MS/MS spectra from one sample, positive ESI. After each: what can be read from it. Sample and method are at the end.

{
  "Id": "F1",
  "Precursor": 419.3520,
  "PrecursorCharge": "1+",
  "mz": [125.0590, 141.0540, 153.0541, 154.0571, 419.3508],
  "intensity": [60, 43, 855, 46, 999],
  "annotation": ["C7H9O2+", "C7H9O3+", "C8H9O3+", "", "C27H47O3+ (precursor)"]
}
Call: C27H47O3+; most likely C27H46O3 as [M+H]+. No structure assigned. Estimated probability 0.91. Eluted at 748 s.
Structure candidates for C27H46O3 [M+H]+, most likely first: CCCCCCCCCCCCCCCCCCCCC1=CC(=O)C=C(OC)C1=O (in silico): 0.08; COc1c(O)cc(O)cc1CCC(C)CCCC(C)CCCC(C)CCC=C(C)C: 0.04; something else: 0.88

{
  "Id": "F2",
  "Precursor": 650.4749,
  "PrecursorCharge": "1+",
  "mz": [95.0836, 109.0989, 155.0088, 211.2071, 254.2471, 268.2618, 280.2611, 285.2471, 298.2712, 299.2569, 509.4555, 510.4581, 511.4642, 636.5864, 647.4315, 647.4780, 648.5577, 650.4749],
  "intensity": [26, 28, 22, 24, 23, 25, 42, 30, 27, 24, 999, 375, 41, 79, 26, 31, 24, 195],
  "annotation": ["", "", "", "", "", "", "", "", "", "", "C32H61O4+", "", "", "", "", "", "", "C34H69NO8P+ (precursor)"]
}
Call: Level 3: PE 29:0 | C34H68NO8P | [M+H]+. Sum composition; the individual chains are not resolved. Eluted at 732 s.

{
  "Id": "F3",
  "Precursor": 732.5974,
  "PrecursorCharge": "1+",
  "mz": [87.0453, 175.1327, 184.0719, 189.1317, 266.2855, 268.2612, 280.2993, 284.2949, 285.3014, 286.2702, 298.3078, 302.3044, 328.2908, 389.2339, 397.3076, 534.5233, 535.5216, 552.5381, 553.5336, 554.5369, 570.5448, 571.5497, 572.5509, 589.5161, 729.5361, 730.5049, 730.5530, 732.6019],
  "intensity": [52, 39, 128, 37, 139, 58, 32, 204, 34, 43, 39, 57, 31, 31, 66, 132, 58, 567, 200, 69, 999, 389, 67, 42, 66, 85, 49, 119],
  "annotation": ["", "", "C9H12O4+•", "", "", "", "", "", "", "", "", "C18H40NO2+", "", "", "C27H41O2+", "C35H68NO2+", "C39H67+", "", "C39H69O+", "", "C35H72NO4+", "", "", "C38H69O4+", "", "", "", "C41H82NO9+ (precursor)"]
}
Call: C41H82NO9+; most likely C41H81NO9 as [M+H]+. No structure assigned. Estimated probability 0.96. Eluted at 746 s.

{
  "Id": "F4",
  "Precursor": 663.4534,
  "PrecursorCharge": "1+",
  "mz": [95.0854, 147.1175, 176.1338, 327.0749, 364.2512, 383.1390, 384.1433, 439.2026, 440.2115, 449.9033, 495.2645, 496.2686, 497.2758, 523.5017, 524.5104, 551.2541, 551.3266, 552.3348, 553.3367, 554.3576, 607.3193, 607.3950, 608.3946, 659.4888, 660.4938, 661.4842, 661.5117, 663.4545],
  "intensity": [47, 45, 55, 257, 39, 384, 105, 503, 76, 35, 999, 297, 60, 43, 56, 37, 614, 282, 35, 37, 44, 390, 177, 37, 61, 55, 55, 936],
  "annotation": ["", "", "", "", "", "C22H24O4P+", "", "C26H32O4P+", "", "", "C30H40O4P+", "", "", "", "", "", "C34H48O4P+", "C34H49O4P+•", "", "", "", "", "C38H57O4P+•", "", "", "", "", "C42H64O4P+ (precursor)"]
}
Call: Putatively Tris(2,4-di-tert-butylphenyl)phosphate (C42H63O4P, [M+H]+): C(C)(C)(C)c1cc(C(C)(C)C)ccc1OP(=O)(Oc1ccc(C(C)(C)C)cc1C(C)(C)C)Oc1ccc(C(C)(C)C)cc1C(C)(C)C. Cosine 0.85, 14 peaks. Eluted at 700 s.

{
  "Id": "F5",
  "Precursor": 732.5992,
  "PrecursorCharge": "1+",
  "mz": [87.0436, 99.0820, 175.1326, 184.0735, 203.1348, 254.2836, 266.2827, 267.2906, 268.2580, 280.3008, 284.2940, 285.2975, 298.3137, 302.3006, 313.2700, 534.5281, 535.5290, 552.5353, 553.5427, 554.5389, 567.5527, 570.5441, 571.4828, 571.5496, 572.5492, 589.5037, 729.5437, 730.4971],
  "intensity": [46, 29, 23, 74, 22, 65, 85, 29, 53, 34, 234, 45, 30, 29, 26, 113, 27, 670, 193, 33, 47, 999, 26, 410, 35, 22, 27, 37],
  "annotation": ["C4H7O2+", "", "", "", "", "C17H36N+", "C18H36N+", "", "", "", "C18H38NO+", "", "", "", "", "", "", "", "", "", "", "C35H72NO4+", "", "", "", "", "", ""]
}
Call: C41H82NO9+; most likely C41H81NO9 as [M+H]+. No structure assigned. Estimated probability 0.97. Eluted at 745 s.

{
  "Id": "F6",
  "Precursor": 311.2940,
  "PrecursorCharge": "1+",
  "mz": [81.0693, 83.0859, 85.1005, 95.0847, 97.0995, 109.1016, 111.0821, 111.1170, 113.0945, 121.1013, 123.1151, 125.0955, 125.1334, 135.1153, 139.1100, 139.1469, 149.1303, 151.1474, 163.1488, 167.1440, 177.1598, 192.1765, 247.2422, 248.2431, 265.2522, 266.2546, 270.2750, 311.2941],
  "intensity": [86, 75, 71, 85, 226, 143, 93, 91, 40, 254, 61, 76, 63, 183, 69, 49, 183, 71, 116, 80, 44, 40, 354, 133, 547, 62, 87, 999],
  "annotation": ["C6H9+", "C6H11+", "C6H13+", "C7H11+", "", "C8H13+", "", "C8H15+", "", "C9H13+", "", "C8H13O+", "", "C10H15+", "", "C10H19+", "", "C11H19+", "", "", "", "", "", "", "C18H33O+", "", "", "C20H39O2+ (precursor)"]
}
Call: C20H39O2+; most likely C20H38O2 as [M+H]+. No structure assigned. Estimated probability 0.95. Eluted at 740 s.

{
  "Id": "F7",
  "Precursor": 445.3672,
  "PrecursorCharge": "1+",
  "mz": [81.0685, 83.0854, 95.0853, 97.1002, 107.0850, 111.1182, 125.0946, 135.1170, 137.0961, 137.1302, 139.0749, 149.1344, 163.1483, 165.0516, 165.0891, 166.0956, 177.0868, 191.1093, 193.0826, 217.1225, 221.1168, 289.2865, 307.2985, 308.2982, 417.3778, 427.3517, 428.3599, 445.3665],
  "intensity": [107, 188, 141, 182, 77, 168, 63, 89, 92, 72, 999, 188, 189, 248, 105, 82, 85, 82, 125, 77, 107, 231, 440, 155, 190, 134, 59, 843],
  "annotation": ["", "C6H11+", "C7H11+", "C7H13+", "C8H11+", "", "C8H13O+", "C10H15+", "C9H13O+", "", "C8H11O2+", "", "C12H19+", "", "", "", "", "", "", "", "C13H17O3+", "", "C21H39O+", "", "", "", "", "C29H49O3+ (precursor)"]
}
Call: Composition C29H49O3+; not identified further. Estimated probability 0.91. Eluted at 777 s.

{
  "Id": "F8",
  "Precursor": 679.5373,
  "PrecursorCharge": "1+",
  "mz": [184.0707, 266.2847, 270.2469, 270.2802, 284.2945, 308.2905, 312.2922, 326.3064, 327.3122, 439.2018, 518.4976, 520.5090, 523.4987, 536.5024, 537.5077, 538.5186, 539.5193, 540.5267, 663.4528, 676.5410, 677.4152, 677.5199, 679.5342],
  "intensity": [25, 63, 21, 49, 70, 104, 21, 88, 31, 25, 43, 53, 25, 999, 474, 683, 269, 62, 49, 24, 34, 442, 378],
  "annotation": ["", "", "", "", "C18H38NO+", "", "", "", "", "", "", "", "", "C34H66NO3+", "", "C34H68NO3+", "", "", "", "", "", "", "C36H76N2O7P+ (precursor)"]
}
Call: [M+H]+ of PE-Cer 34:0;O3, C36H75N2O7P. Estimated probability 0.93. Eluted at 687 s.

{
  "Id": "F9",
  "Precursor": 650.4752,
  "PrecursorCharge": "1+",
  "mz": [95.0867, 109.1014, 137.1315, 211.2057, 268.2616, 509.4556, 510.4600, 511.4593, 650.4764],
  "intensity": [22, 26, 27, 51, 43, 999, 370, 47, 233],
  "annotation": ["", "", "", "C14H27O+", "C17H34NO+", "C32H61O4+", "", "", "C34H69NO8P+ (precursor)"]
}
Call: Level 3: PE 29:0 | C34H68NO8P | [M+H]+. Eluted at 734 s.

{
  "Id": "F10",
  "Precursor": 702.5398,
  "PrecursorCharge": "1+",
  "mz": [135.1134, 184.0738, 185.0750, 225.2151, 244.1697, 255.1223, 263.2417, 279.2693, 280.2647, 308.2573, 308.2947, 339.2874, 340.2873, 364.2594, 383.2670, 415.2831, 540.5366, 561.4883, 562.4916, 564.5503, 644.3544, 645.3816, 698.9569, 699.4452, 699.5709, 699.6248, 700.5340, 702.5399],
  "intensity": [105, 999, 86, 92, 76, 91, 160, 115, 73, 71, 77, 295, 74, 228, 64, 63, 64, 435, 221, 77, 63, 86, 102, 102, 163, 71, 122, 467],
  "annotation": ["", "", "", "", "", "", "", "", "", "C19H34NO2+", "", "C21H39O3+", "", "C18H39NO4P+", "", "", "", "", "C32H69NO4P+", "", "", "", "", "", "", "", "", "C39H77NO7P+ (precursor)"]
}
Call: Formula only (level 4): ion C39H77NO7P+; adduct uncertain. Eluted at 780 s.

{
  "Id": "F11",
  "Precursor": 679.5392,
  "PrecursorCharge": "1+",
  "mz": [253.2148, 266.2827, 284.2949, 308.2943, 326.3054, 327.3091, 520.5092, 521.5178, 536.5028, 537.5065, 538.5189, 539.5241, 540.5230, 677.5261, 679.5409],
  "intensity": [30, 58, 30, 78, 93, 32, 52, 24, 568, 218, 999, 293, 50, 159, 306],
  "annotation": ["", "C18H36N+", "", "C20H38NO+", "", "", "", "", "C34H66NO3+", "", "C34H68NO3+", "", "", "", "C36H76N2O7P+ (precursor)"]
}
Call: [M+H]+ of PE-Cer 34:0;O3, C36H75N2O7P. Estimated probability 0.97. Eluted at 690 s.

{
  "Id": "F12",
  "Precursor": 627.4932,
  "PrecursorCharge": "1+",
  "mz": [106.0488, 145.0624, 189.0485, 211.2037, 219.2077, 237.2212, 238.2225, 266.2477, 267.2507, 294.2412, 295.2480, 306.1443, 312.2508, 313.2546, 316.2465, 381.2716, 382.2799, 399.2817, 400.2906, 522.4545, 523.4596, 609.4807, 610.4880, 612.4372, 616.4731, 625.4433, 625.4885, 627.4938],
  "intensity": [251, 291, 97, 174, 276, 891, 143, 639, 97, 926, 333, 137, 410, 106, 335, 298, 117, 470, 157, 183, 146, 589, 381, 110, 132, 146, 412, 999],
  "annotation": ["C3H8NO3+", "", "", "", "", "C16H29O+", "", "C17H32NO+", "", "C18H32NO2+", "", "C17H22O5+•", "", "", "C17H34NO4+", "", "C21H38N2O4+•", "", "", "", "", "C35H65N2O6+", "C35H66N2O6+•", "", "", "", "", ""]
}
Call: C35H67N2O7+; most likely C35H66N2O7 as [M+H]+. No structure assigned. Estimated probability 0.94. Eluted at 760 s.
Structure candidates for C35H66N2O7 [M+H]+, most likely first: NAGlySer 14:0/16:0, CCCCCCCCCCCCCC(=O)OC(CCCCCCCC)CCCCCCC(=O)NCC(=O)NC(CO)C(=O)O: 0.08; CCCCCCCCCCCCCC(=O)OC(CCCCCCCCCCCCC)CC(=O)NCC(=O)NC(CO)C(=O)O (in silico): 0.04; CC(C)CCCCCCCCCCC(=O)OC(CCCCCCCCCCC(C)C)CC(=O)NCC(=O)NC(CO)C(=O)O (in silico): 0.04; something else: 0.84

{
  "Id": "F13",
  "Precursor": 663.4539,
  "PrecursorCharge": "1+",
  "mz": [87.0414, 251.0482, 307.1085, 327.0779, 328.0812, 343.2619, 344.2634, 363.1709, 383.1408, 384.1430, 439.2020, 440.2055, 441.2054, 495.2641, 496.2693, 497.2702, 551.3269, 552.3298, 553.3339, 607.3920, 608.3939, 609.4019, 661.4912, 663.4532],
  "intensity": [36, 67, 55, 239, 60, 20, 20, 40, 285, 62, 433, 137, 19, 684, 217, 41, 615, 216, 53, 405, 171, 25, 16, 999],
  "annotation": ["", "", "", "", "", "", "", "", "", "", "C26H32O4P+", "", "", "C30H40O4P+", "", "", "C34H48O4P+", "", "", "", "", "", "", "C42H64O4P+ (precursor)"]
}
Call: [M+H]+, C42H63O4P, CC(C)(C)c1ccc(OP(=O)(Oc2ccc(C(C)(C)C)cc2C(C)(C)C)Oc2ccc(C(C)(C)C)cc2C(C)(C)C)c(C(C)(C)C)c1, Tris(2,4-di-tert-butylphenyl)phosphate [level 2]. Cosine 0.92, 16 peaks. Eluted at 704 s.

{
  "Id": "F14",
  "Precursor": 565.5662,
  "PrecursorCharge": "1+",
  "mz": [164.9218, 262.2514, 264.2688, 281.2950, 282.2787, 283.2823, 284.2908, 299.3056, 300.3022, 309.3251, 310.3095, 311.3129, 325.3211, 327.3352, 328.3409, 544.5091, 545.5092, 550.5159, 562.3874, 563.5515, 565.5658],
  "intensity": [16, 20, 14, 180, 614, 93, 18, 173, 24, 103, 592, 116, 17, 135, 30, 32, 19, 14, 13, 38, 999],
  "annotation": ["", "", "", "", "C18H36NO+", "", "", "", "", "C20H41N2+", "C20H40NO+", "", "", "C20H43N2O+", "", "", "", "", "", "", "C36H73N2O2+ (precursor)"]
}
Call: C36H73N2O2+; most likely C36H72N2O2 as [M+H]+. No structure assigned. Estimated probability 0.98. Eluted at 806 s.
Structure candidates for C36H72N2O2 [M+H]+, most likely first: N-[2-(hexadecanoylamino)ethyl]octadecanamide, CCCCCCCCCCCCCCCCCC(=O)NCCNC(=O)CCCCCCCCCCCCCCC: 0.52; something else: 0.48

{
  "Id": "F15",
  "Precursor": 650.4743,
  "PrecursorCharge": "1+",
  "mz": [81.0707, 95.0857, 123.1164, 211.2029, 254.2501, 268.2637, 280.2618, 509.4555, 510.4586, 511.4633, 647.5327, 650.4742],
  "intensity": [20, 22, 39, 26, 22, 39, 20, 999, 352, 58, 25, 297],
  "annotation": ["", "", "", "", "", "", "", "C32H61O4+", "", "", "", "C34H69NO8P+ (precursor)"]
}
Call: Lipid: PE 29:0 (C34H68NO8P, [M+H]+). Sum composition; the individual chains are not resolved. Eluted at 733 s.

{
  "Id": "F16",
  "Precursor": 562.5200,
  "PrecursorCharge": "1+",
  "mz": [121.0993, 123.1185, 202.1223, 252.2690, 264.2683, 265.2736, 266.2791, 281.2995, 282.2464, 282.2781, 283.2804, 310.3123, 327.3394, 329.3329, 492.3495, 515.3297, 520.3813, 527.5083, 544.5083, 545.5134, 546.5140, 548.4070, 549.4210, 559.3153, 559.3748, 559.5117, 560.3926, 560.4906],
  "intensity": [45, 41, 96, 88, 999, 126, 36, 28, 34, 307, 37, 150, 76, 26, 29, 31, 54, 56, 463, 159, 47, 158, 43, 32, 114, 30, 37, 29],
  "annotation": ["", "", "C13H16NO+", "", "C18H34N+", "", "", "", "", "C18H36NO+", "", "", "", "", "", "", "", "", "C36H66NO2+", "", "", "", "", "", "", "", "", ""]
}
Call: ceramide; Cer 18:1;O2/18:2; C36H67NO3; [M+H]+. Eluted at 800 s.

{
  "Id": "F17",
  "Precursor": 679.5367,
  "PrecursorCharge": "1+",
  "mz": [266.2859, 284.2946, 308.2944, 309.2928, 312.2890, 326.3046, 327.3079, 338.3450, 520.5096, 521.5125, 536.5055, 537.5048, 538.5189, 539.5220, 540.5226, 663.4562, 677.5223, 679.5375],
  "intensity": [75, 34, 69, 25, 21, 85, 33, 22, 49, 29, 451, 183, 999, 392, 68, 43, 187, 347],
  "annotation": ["", "", "C20H38NO+", "", "", "C20H40NO2+", "", "", "", "", "", "", "C34H68NO3+", "", "", "", "", "C36H76N2O7P+ (precursor)"]
}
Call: [M+H]+ of PE-Cer 34:0;O3, C36H75N2O7P. Estimated probability 0.96. Eluted at 691 s.

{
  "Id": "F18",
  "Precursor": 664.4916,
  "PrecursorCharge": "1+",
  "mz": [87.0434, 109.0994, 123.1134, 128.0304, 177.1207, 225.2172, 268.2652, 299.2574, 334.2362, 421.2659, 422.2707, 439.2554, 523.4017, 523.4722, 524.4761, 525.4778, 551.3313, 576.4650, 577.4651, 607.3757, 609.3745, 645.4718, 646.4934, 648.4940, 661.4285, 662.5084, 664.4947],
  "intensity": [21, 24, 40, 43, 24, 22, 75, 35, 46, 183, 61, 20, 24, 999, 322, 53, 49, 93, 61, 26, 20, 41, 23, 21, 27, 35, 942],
  "annotation": ["", "", "", "", "", "", "", "", "C20H32NO3+", "", "", "", "", "", "", "", "", "", "", "", "", "", "", "", "", "", "C35H71NO8P+ (precursor)"]
}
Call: phosphatidylethanolamine; PE 30:0; C35H70NO8P; [M+H]+. Eluted at 774 s.

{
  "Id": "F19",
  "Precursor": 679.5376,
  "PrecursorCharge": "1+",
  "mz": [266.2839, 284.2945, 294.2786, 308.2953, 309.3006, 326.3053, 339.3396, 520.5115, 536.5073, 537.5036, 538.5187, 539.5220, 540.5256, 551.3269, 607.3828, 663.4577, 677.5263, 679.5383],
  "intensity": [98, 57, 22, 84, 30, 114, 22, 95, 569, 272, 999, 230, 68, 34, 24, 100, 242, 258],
  "annotation": ["C18H36N+", "C18H38NO+", "", "", "", "", "", "", "", "", "C34H68NO3+", "", "", "", "", "", "", "C36H76N2O7P+ (precursor)"]
}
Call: [M+H]+ of PE-Cer 34:0;O3, C36H75N2O7P. Estimated probability 0.94. Eluted at 692 s.

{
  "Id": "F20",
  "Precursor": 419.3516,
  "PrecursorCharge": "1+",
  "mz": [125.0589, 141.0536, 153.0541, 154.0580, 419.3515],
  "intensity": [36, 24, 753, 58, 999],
  "annotation": ["C7H9O2+", "", "C8H9O3+", "", "C27H47O3+ (precursor)"]
}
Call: C27H47O3+; most likely C27H46O3 as [M+H]+. No structure assigned. Estimated probability 0.91. Eluted at 749 s.
Structure candidates for C27H46O3 [M+H]+, most likely first: CCCCCCCCCCCCCCCCCCCCC1=CC(=O)C=C(OC)C1=O (in silico): 0.08; COc1c(O)cc(O)cc1CCC(C)CCCC(C)CCCC(C)CCC=C(C)C: 0.04; something else: 0.88

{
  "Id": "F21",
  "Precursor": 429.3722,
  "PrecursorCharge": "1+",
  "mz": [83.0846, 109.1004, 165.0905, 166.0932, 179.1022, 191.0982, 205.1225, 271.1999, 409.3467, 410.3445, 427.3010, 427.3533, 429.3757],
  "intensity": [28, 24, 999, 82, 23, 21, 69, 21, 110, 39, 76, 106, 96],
  "annotation": ["", "", "C10H13O2+", "", "", "", "", "", "", "", "", "", "C29H49O2+ (precursor)"]
}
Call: Composition C29H49O2+; not identified further. Estimated probability 0.96. Eluted at 668 s.

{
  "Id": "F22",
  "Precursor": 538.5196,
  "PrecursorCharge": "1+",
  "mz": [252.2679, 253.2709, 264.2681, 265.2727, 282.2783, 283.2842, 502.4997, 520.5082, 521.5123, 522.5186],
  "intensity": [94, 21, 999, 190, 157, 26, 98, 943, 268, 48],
  "annotation": ["C17H34N+", "", "C18H34N+", "", "C18H36NO+", "", "", "C34H66NO2+", "", ""]
}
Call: Lipid: Cer 18:1;O2/16:0 (C34H67NO3, [M+H]+). Eluted at 831 s.

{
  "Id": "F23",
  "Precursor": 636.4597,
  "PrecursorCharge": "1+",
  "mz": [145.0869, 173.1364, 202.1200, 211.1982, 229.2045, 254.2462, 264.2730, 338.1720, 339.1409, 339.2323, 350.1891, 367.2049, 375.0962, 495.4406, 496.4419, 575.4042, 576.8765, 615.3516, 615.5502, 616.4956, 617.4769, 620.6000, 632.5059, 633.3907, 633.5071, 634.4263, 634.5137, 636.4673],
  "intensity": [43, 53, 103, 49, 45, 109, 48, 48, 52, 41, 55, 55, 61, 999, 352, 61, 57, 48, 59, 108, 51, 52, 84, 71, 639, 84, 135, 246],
  "annotation": ["", "", "", "", "", "C16H32NO+", "", "C14H29NO6P+", "", "", "", "", "", "", "", "C31H60O7P+", "", "", "", "", "", "", "", "", "", "", "", ""]
}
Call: PE 28:0, C33H66NO8P, [M+H]+; phosphatidylethanolamine by its class-specific fragments. Eluted at 717 s.

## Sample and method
Organism or sample type: Mus musculus
MS platform: maXis
Health: autism spectrum disorder model
Project: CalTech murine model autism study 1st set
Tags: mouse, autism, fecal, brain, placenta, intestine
